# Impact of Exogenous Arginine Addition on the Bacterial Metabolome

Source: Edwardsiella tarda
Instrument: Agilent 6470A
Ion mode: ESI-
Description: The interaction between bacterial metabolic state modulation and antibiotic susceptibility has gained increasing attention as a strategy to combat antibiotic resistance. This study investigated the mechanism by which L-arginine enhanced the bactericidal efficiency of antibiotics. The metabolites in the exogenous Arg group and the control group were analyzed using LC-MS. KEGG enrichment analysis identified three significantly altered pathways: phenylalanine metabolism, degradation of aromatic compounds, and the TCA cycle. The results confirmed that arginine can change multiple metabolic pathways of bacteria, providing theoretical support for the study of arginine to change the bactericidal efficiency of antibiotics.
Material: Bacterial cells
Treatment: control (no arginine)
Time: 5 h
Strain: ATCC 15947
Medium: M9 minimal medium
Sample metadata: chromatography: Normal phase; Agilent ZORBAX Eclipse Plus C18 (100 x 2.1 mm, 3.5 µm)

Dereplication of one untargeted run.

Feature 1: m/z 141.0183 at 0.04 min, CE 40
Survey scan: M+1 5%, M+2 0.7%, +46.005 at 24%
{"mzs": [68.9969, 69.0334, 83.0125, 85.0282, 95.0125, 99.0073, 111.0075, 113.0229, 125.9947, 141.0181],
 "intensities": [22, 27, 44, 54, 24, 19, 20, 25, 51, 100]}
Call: The ion is C6H5O4-.

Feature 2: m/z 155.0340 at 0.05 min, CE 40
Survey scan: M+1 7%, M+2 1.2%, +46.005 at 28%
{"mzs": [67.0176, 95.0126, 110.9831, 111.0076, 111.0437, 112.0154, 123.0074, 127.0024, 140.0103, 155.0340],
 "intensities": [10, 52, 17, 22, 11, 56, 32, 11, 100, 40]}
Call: The ion is C7H7O4-.

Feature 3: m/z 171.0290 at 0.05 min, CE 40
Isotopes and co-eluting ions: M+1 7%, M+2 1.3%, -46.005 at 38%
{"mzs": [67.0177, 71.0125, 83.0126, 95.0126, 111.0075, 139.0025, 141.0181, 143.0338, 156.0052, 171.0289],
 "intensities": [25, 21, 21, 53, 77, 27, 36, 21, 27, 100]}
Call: The ion is C7H7O5-.

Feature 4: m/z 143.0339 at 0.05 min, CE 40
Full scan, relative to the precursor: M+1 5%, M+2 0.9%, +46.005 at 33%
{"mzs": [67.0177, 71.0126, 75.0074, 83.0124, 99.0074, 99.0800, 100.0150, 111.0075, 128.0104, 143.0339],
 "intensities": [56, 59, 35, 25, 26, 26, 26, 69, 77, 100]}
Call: The ion is C6H7O4-.

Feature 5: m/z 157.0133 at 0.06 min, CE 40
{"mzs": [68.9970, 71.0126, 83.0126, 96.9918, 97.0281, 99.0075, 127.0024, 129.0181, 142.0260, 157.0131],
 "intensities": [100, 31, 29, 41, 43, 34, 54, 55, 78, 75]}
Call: The ion is C6H5O5-.

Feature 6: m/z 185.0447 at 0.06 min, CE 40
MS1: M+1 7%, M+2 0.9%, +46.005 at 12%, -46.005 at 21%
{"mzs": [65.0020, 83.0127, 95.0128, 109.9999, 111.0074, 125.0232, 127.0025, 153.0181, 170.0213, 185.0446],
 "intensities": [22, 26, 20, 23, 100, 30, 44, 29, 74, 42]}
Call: Tentative composition C8H9O5-.

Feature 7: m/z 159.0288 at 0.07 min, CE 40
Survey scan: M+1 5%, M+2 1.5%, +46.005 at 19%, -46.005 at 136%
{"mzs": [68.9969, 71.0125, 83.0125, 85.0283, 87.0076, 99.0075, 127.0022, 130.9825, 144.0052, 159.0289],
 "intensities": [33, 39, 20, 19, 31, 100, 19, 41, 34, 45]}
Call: The ion is C6H7O5-.

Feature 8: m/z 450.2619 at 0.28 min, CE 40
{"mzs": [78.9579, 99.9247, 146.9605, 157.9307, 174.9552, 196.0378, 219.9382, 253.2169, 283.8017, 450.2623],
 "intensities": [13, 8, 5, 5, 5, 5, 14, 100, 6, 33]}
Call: C21H41NO7P-; most likely C21H42NO7P as [M-H]-. No structure assigned.

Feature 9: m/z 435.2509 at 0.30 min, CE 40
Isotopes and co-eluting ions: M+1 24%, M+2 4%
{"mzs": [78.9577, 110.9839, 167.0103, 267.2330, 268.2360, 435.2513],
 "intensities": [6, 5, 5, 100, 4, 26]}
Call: [M-H]- of LPA 18:1, C21H41O7P.

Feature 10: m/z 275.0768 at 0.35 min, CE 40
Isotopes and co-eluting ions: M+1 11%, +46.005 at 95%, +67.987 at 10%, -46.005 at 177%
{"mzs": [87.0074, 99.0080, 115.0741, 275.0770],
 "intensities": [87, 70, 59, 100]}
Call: The ion is C11H15O8-.

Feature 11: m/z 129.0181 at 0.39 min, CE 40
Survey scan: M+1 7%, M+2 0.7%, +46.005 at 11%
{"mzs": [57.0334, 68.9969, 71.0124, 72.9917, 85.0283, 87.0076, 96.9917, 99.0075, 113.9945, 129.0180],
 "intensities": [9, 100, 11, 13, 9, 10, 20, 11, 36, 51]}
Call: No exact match. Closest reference: ascorbic acid, OCC(O)c1oc(O)c(O)c1O ([M-H]- 175.0248), shifted by -46.0055 (-CH2O2). (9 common, 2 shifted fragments) Likely C5H6O4, observed as [M-H]-. The scaffold is a hypothesis.

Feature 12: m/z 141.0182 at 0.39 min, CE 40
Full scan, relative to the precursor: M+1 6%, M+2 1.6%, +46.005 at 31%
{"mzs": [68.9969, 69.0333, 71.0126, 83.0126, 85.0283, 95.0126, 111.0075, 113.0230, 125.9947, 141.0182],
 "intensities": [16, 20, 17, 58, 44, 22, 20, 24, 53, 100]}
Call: The ion is C6H5O4-.

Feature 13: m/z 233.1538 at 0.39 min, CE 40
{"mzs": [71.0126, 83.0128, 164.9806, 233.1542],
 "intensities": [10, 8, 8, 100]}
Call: The ion is C15H21O2-.

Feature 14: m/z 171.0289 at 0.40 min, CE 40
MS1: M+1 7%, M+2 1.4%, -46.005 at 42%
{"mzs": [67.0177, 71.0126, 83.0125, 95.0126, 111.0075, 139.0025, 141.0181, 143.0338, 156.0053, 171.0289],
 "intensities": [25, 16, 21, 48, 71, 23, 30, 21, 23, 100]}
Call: The ion is C7H7O5-.

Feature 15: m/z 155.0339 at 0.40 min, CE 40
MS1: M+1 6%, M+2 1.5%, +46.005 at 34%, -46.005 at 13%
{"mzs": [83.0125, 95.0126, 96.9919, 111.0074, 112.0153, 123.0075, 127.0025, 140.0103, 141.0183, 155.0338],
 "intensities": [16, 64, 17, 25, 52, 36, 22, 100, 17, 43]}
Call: The ion is C7H7O4-.

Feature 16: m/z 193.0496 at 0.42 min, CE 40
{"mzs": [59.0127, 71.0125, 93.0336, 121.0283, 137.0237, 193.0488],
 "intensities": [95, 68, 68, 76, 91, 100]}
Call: The ion is C10H9O4-.

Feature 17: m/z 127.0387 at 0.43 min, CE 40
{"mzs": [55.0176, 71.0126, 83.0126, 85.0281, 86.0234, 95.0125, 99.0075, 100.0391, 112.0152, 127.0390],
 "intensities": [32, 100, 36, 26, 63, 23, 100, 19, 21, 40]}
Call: The ion is C6H7O3-.

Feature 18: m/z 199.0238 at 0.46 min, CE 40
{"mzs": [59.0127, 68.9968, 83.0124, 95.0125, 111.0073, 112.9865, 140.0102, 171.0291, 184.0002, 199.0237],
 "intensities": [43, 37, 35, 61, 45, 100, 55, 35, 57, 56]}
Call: The ion is C8H7O6-.

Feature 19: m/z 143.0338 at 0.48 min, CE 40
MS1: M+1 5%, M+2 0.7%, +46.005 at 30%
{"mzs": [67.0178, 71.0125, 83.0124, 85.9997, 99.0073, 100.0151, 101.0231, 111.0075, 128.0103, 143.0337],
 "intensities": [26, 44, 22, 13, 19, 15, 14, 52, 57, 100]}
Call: The ion is C6H7O4-.

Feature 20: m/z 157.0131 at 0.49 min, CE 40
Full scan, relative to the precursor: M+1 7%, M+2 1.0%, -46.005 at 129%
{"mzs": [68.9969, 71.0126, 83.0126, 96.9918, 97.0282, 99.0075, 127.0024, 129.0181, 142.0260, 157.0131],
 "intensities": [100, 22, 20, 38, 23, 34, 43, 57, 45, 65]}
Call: The ion is C6H5O5-.
